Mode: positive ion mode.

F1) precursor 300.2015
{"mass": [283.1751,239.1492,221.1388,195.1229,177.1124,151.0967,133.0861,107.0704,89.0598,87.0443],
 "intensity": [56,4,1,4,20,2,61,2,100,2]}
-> Main product ions: 283.1751 C12H27O7+, 195.1229 C8H19O5+, 133.0861 C6H13O3+, 89.0598 C4H9O2+. [M+NH4]+ of C12H26O7: Hexaethylene glycol, OCCOCCOCCOCCOCCOCCO. (p = 0.95). Elutes at 2.9 min.
Chance of each structure for C12H26O7 [M+NH4]+: Hexaethylene glycol, OCCOCCOCCOCCOCCOCCO: 95% | other: 5%

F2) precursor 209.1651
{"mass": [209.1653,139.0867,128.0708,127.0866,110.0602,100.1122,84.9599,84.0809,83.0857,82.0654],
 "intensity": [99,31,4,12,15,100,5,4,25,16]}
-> Assigned ions: 139.0867 C7H11N2O+, 100.1122 C6H14N+. Ion formula C12H21N2O+; adduct and structure open. (p = 1.00). Elutes at 2.8 min.

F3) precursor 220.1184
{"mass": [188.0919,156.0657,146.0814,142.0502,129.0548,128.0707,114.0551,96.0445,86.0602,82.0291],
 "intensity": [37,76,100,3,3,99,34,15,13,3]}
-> Fragment formulas: 188.0919 C8H14NO4+, 156.0657 C7H10NO3+, 146.0814 C6H12NO3+, 128.0707 C6H10NO2+, 114.0551 C5H8NO2+, 96.0445 C5H6NO+. Ion C9H18NO5+, likely [M+H]+ of C9H17NO5; structure open. (p = 0.96). Elutes at 2.8 min.

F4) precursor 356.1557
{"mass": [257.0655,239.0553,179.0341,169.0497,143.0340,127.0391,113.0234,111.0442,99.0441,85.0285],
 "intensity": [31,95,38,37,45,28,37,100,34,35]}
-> Main product ions: 239.0553 C11H11O6+, 179.0341 C9H7O4+, 169.0497 C8H9O4+, 143.0340 C6H7O4+, 113.0234 C5H5O3+, 111.0442 C6H7O2+. Ion C13H26NO10+, likely [M+NH4]+ of C13H22O10; structure open. (p = 0.96). Elutes at 2.7 min.

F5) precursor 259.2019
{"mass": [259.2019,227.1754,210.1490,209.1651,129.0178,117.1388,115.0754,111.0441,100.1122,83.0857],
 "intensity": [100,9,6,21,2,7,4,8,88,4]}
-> Peaks explained: 227.1754 C12H23N2O2+, 210.1490 C12H20NO2+, 209.1651 C12H21N2O+, 117.1388 C6H17N2+, 111.0441 C6H7O2+, 100.1122 C6H14N+. Ion C13H27N2O3+, likely [M+H]+ of C13H26N2O3; structure open. (p = 0.99). Elutes at 3.1 min.
Chance of each structure for C13H26N2O3 [M+H]+: methyl 6-(6-aminohexylamino)-6-oxohexanoate, COC(=O)CCCCC(=O)NCCCCCCN: 45% | 7-(6-aminohexylamino)-7-oxoheptanoic acid, NCCCCCCNC(=O)CCCCCC(=O)O: 18% | other: 37%

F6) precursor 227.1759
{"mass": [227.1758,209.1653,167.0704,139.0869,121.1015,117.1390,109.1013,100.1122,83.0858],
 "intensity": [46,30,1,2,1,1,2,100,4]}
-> Ion formula C12H23N2O2+; adduct and structure open. (p = 1.00). Elutes at 3.1 min.

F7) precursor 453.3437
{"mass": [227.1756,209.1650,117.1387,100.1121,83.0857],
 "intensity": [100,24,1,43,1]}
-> Fragment formulas: 227.1756 C12H23N2O2+, 100.1121 C6H14N+. Ion formula C24H45N4O4+; adduct and structure open. (p = 0.91). Elutes at 2.9 min.

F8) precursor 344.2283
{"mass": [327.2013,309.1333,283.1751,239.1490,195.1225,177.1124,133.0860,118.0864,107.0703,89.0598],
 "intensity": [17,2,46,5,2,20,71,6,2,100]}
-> Peaks explained: 283.1751 C12H27O7+, 133.0860 C6H13O3+, 89.0598 C4H9O2+. [M+NH4]+ of C14H30O8: heptaethylene glycol, OCCOCCOCCOCCOCCOCCOCCO. Class: Organooxygen compounds. (p = 0.94). Elutes at 2.9 min.
Chance of each structure for C14H30O8 [M+NH4]+: heptaethylene glycol, OCCOCCOCCOCCOCCOCCOCCO: 94% | other: 6%

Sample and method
Source given for the study: environmental samples
Acquired on: Q Exactive
Preparation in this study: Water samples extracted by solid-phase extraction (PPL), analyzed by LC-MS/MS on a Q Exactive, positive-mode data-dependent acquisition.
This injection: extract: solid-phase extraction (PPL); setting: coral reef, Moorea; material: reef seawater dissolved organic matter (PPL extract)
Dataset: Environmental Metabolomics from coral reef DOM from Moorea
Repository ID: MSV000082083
